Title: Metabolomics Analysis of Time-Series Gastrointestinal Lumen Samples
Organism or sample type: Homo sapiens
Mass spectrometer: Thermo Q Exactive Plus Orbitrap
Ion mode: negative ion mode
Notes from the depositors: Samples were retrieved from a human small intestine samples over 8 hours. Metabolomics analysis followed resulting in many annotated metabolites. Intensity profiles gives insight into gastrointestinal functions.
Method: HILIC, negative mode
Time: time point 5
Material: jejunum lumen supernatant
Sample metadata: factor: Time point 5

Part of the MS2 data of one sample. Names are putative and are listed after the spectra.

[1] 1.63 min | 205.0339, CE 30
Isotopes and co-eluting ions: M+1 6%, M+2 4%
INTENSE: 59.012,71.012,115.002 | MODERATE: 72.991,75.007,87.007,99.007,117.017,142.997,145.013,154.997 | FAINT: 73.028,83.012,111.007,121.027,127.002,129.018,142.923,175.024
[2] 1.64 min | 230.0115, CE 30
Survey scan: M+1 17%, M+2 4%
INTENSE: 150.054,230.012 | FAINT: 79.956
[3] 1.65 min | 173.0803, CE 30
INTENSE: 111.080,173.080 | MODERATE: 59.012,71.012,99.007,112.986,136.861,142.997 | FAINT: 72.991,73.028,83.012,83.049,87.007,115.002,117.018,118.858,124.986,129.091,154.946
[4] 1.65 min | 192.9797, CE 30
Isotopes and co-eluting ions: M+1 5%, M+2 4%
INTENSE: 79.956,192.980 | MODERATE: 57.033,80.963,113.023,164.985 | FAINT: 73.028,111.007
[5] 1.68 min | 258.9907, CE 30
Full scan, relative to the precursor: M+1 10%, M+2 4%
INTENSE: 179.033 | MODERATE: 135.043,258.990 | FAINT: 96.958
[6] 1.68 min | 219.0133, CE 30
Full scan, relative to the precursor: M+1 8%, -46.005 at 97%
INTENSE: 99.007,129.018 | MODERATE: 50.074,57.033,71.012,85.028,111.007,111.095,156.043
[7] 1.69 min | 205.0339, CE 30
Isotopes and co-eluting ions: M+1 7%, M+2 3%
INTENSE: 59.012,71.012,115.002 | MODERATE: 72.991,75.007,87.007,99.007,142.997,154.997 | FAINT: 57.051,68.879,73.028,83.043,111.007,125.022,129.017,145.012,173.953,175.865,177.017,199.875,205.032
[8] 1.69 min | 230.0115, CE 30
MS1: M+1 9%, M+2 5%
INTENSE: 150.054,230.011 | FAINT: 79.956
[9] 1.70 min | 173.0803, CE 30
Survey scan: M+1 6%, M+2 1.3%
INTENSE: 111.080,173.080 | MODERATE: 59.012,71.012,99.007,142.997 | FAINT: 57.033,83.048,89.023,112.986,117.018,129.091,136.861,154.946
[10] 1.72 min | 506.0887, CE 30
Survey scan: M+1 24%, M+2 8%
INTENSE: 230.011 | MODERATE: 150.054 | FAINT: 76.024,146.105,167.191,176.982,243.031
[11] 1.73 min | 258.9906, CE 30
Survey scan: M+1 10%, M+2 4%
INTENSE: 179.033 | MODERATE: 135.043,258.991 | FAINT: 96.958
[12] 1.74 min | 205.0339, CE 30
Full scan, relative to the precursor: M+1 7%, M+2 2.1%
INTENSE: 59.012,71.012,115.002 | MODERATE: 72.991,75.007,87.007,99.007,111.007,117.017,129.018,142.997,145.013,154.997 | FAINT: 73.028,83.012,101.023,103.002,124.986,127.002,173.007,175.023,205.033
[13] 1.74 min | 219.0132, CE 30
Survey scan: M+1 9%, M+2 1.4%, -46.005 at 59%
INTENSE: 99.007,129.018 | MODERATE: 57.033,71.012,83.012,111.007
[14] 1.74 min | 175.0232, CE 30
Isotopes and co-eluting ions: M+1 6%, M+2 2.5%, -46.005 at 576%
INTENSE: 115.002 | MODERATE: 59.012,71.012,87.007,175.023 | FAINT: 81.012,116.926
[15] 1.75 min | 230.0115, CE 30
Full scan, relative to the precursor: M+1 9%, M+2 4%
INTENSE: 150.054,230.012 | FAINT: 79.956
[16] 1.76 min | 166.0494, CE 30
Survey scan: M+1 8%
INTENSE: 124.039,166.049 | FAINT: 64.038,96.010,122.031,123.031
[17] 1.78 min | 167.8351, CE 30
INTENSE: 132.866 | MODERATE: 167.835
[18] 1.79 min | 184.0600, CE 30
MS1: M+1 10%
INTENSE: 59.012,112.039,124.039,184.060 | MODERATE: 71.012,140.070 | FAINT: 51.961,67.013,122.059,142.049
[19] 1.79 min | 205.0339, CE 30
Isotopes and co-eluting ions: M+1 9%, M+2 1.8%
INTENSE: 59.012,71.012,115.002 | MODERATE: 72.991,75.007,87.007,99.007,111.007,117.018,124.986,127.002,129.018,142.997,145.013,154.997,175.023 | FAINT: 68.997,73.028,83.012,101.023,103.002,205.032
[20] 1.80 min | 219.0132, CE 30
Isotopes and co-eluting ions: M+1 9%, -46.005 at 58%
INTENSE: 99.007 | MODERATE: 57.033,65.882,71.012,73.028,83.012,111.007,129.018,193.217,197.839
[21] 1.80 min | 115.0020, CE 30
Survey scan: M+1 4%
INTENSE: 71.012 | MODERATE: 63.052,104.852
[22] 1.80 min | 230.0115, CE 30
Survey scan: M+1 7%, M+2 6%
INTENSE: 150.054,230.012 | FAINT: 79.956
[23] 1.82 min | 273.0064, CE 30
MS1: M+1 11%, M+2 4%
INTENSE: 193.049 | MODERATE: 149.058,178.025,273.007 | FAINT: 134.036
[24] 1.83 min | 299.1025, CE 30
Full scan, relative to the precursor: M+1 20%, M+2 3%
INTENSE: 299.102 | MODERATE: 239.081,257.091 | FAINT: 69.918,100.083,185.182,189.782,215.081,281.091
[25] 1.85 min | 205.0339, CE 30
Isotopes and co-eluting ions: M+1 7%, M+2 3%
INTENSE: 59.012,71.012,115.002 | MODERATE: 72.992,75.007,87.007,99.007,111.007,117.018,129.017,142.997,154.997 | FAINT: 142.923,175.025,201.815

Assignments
1 (205.0339): Composition C7H9O7-; not identified further.
Annotated peaks: 59.012: C2H3O2-; 71.012: C3H3O2-; 72.991: C2HO3-; 73.028: C3H5O2-; 75.007: C2H3O3-; 83.012: C4H3O2-; 87.007: C3H3O3-; 99.007: C4H3O3-; 111.007: C5H3O3- loss of C2H6O4; 115.002: C4H3O4- loss of C3H6O3; 117.017: C4H5O4- loss of C3H4O3; 127.002: C5H3O4- loss of C2H6O3; 129.018: C5H5O4- loss of C2H4O3; 142.997: C5H3O5- loss of C2H6O2; 145.013: C5H5O5- loss of C2H4O2; 175.024: C6H7O6- loss of CH2O
2 (230.0115): Paracetamol sulfate, CC(=O)Nc1ccc(OS(=O)(=O)O)cc1; C8H9NO5S, [M-H]-. No standard was run.
Annotated peaks: 150.054: C8H8NO2- loss of SO3; 230.012: precursor
Possible structures for C8H9NO5S [M-H]- (probability): Paracetamol sulfate, CC(=O)Nc1ccc(OS(=O)(=O)O)cc1: 0.96; other: 0.04
3 (173.0803): Composition C8H13O4-; not identified further.
Annotated peaks: 59.012: C2H3O2-; 71.012: C3H3O2-; 72.991: C2HO3-; 99.007: C4H3O3- loss of C4H10O; 111.080: C7H11O- loss of CH2O3; 117.018: C4H5O4- loss of C4H8; 129.091: C7H13O2- loss of CO2; 173.080: precursor
4 (192.9797): C5H5O6S-; most likely C5H6O6S as [M-H]-. No structure assigned.
Annotated peaks: 57.033: C3H5O-; 73.028: C3H5O2-; 80.963: HO3S-; 111.007: C5H3O3- loss of H2O3S; 113.023: C5H5O3- loss of SO3; 164.985: C4H5O5S- loss of CO; 192.980: precursor
5 (258.9907): C9H7O7S-; most likely C9H8O7S as [M-H]-. No structure assigned. Estimated probability 1.00.
Annotated peaks: 96.958: HO4S-; 135.043: C8H7O2-; 179.033: C9H7O4- loss of SO3; 258.990: precursor
6 (219.0133): Composition C7H7O8-; not identified further.
Annotated peaks: 57.033: C3H5O-; 71.012: C3H3O2-; 85.028: C4H5O2-; 99.007: C4H3O3-; 111.007: C5H3O3-; 129.018: C5H5O4- loss of C2H2O4
7 (205.0339): C7H9O7-; most likely C7H10O7 as [M-H]-. No structure assigned. Estimated probability 0.97.
Annotated peaks: 59.012: C2H3O2-; 71.012: C3H3O2-; 72.991: C2HO3-; 73.028: C3H5O2-; 75.007: C2H3O3-; 87.007: C3H3O3-; 99.007: C4H3O3-; 111.007: C5H3O3- loss of C2H6O4; 115.002: C4H3O4- loss of C3H6O3; 125.022: C6H5O3- loss of CH4O4; 129.017: C5H5O4- loss of C2H4O3; 142.997: C5H3O5- loss of C2H6O2; 145.012: C5H5O5- loss of C2H4O2; 205.032: precursor
Possible structures for C7H10O7 [M-H]- (probability): 3,4-dihydroxy-2-(1,2,3-trihydroxypropyl)-2H-furan-5-one, O=C1OC(C(O)C(O)CO)C(O)=C1O: 0.11; COOC1=C(O)C(=O)OC1C(O)CO: 0.06; O=C1OC(C(O)(CO)CO)C(O)=C1O: 0.05; O=C1OC(C(O)CO)C(OCO)=C1O (in silico): 0.04; O=C1OC(C(O)CO)C(O)C(O)=C1O: 0.04; other: 0.70
8 (230.0115): Paracetamol sulfate, CC(=O)Nc1ccc(OS(=O)(=O)O)cc1; C8H9NO5S, [M-H]-. No standard was run.
Annotated peaks: 150.054: C8H8NO2- loss of SO3; 230.011: precursor
Possible structures for C8H9NO5S [M-H]- (probability): Paracetamol sulfate, CC(=O)Nc1ccc(OS(=O)(=O)O)cc1: 0.96; other: 0.04
9 (173.0803): Composition C8H13O4-; not identified further.
Annotated peaks: 59.012: C2H3O2-; 71.012: C3H3O2-; 99.007: C4H3O3- loss of C4H10O; 111.080: C7H11O- loss of CH2O3; 117.018: C4H5O4- loss of C4H8; 129.091: C7H13O2- loss of CO2; 173.080: precursor
10 (506.0887): Not annotated.
11 (258.9906): C9H7O7S-; most likely C9H8O7S as [M-H]-. No structure assigned.
Annotated peaks: 96.958: HO4S-; 135.043: C8H7O2-; 179.033: C9H7O4- loss of SO3; 258.991: precursor
12 (205.0339): Composition C7H9O7-; not identified further.
Annotated peaks: 59.012: C2H3O2-; 71.012: C3H3O2-; 72.991: C2HO3-; 73.028: C3H5O2-; 75.007: C2H3O3-; 83.012: C4H3O2-; 87.007: C3H3O3-; 99.007: C4H3O3-; 101.023: C4H5O3-; 111.007: C5H3O3- loss of C2H6O4; 115.002: C4H3O4- loss of C3H6O3; 117.017: C4H5O4- loss of C3H4O3; 127.002: C5H3O4- loss of C2H6O3; 129.018: C5H5O4- loss of C2H4O3; 142.997: C5H3O5- loss of C2H6O2; 145.013: C5H5O5- loss of C2H4O2; 173.007: C6H5O6- loss of CH4O; 205.033: precursor
13 (219.0132): Composition C7H7O8-; not identified further.
Annotated peaks: 57.033: C3H5O-; 71.012: C3H3O2-; 83.012: C4H3O2-; 99.007: C4H3O3-; 111.007: C5H3O3-; 129.018: C5H5O4- loss of C2H2O4
14 (175.0232): Composition C6H7O6-; not identified further. Likely class: Dihydrofurans.
Annotated peaks: 59.012: C2H3O2-; 71.012: C3H3O2-; 87.007: C3H3O3- loss of C3H4O3; 115.002: C4H3O4- loss of C2H4O2; 175.023: precursor
15 (230.0115): Paracetamol sulfate, CC(=O)Nc1ccc(OS(=O)(=O)O)cc1; C8H9NO5S, [M-H]-. No standard was run.
Annotated peaks: 150.054: C8H8NO2- loss of SO3; 230.012: precursor
Possible structures for C8H9NO5S [M-H]- (probability): Paracetamol sulfate, CC(=O)Nc1ccc(OS(=O)(=O)O)cc1: 0.96; other: 0.04
16 (166.0494): C8H8NO3-; most likely C8H9NO3 as [M-H]-. No structure assigned. Estimated probability 0.82.
Annotated peaks: 124.039: C6H6NO2- loss of C2H2O; 166.049: precursor
17 (167.8351): Unknown.
18 (184.0600): Composition C8H10NO4-; not identified further. Estimated probability 1.00.
Annotated peaks: 59.012: C2H3O2-; 71.012: C3H3O2-; 112.039: C5H6NO2- loss of C3H4O2; 122.059: C7H8NO- loss of CH2O3; 124.039: C6H6NO2- loss of C2H4O2; 140.070: C7H10NO2- loss of CO2; 142.049: C6H8NO3- loss of C2H2O; 184.060: precursor
19 (205.0339): Composition C7H9O7-; not identified further. Estimated probability 1.00.
Annotated peaks: 59.012: C2H3O2-; 68.997: C3HO2-; 71.012: C3H3O2-; 72.991: C2HO3-; 73.028: C3H5O2-; 75.007: C2H3O3-; 83.012: C4H3O2-; 87.007: C3H3O3-; 99.007: C4H3O3-; 101.023: C4H5O3-; 103.002: C3H3O4-; 111.007: C5H3O3- loss of C2H6O4; 115.002: C4H3O4- loss of C3H6O3; 117.018: C4H5O4- loss of C3H4O3; 127.002: C5H3O4- loss of C2H6O3; 129.018: C5H5O4- loss of C2H4O3; 142.997: C5H3O5- loss of C2H6O2; 145.013: C5H5O5- loss of C2H4O2; 175.023: C6H7O6- loss of CH2O; 205.032: precursor
20 (219.0132): Composition C7H7O8-; not identified further.
Annotated peaks: 57.033: C3H5O-; 71.012: C3H3O2-; 73.028: C3H5O2-; 83.012: C4H3O2-; 99.007: C4H3O3-; 111.007: C5H3O3-; 129.018: C5H5O4- loss of C2H2O4
21 (115.0020): Composition C4H3O4-; not identified further. May be an in-source fragment. Estimated probability 0.92.
Annotated peaks: 71.012: C3H3O2- loss of CO2
22 (230.0115): Paracetamol sulfate, CC(=O)Nc1ccc(OS(=O)(=O)O)cc1; C8H9NO5S, [M-H]-. No standard was run.
Annotated peaks: 150.054: C8H8NO2- loss of SO3; 230.012: precursor
Possible structures for C8H9NO5S [M-H]- (probability): Paracetamol sulfate, CC(=O)Nc1ccc(OS(=O)(=O)O)cc1: 0.96; other: 0.04
23 (273.0064): C10H9O7S-; most likely C10H10O7S as [M-H]-. No structure assigned. Likely class: Cinnamic acids and derivatives. Estimated probability 1.00.
Annotated peaks: 149.058: C9H9O2-; 193.049: C10H9O4- loss of SO3; 273.007: precursor
Possible structures for C10H10O7S [M-H]- (probability): ferulic acid 4-sulfate, COc1cc(C=CC(=O)O)ccc1OS(=O)(=O)O: 0.48; Isoferulic acid 3-sulfate, COc1ccc(C=CC(=O)O)cc1OS(=O)(=O)O: 0.09; other: 0.43
24 (299.1025): Composition C16H15N2O4-; not identified further. Likely class: Benzene and substituted derivatives.
Annotated peaks: 215.081: C12H11N2O2- loss of C4H4O2; 239.081: C14H11N2O2- loss of C2H4O2; 257.091: C14H13N2O3- loss of C2H2O; 281.091: C16H13N2O3- loss of H2O; 299.102: precursor
25 (205.0339): C7H9O7-; most likely C7H10O7 as [M-H]-. No structure assigned. Estimated probability 0.97.
Annotated peaks: 59.012: C2H3O2-; 71.012: C3H3O2-; 72.992: C2HO3-; 75.007: C2H3O3-; 87.007: C3H3O3-; 99.007: C4H3O3-; 111.007: C5H3O3- loss of C2H6O4; 115.002: C4H3O4- loss of C3H6O3; 117.018: C4H5O4- loss of C3H4O3; 129.017: C5H5O4- loss of C2H4O3; 142.997: C5H3O5- loss of C2H6O2; 175.025: C6H7O6- loss of CH2O
Possible structures for C7H10O7 [M-H]- (probability): 3,4-dihydroxy-2-(1,2,3-trihydroxypropyl)-2H-furan-5-one, O=C1OC(C(O)C(O)CO)C(O)=C1O: 0.11; COOC1=C(O)C(=O)OC1C(O)CO: 0.06; O=C1OC(C(O)(CO)CO)C(O)=C1O: 0.05; O=C1OC(C(O)CO)C(OCO)=C1O (in silico): 0.04; O=C1OC(C(O)CO)C(O)C(O)=C1O: 0.04; other: 0.70
